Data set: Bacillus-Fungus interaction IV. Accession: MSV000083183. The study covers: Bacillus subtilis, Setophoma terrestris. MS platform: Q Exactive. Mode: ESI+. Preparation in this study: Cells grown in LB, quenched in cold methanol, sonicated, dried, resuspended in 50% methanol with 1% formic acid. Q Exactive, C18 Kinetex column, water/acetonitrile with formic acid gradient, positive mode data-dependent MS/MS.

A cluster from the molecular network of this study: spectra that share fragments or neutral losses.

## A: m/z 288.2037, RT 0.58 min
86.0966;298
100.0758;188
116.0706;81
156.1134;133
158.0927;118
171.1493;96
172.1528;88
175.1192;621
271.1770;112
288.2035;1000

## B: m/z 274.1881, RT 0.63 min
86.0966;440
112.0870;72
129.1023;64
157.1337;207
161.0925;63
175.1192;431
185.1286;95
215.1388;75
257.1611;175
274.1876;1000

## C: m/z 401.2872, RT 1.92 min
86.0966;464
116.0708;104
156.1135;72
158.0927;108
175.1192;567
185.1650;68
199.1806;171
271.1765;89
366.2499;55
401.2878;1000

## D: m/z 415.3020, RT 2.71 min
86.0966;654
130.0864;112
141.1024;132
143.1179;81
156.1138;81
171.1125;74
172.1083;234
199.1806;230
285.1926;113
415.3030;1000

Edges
C = A +C6H11NO (113.0835)
D = C +CH2 (14.0148)
A = B +CH2 (14.0156)

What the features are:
C: [M+H]+ of C18H36N6O4: isoleucylleucylarginine, CCC(C)C(N)C(=O)NC(CC(C)C)C(=O)NC(CCCN=C(N)N)C(=O)O, or an isomer much like it.
A: Tentative: isoleucylarginine (C12H25N5O3, [M+H]+), CCC(C)C(N)C(=O)NC(CCCN=C(N)N)C(=O)O, or a close isomer.
D: Best formula C19H38N6O4 as [M+H]+; not identified further.
B: Ion C11H24N5O3+, likely [M+H]+ of C11H23N5O3; structure open.
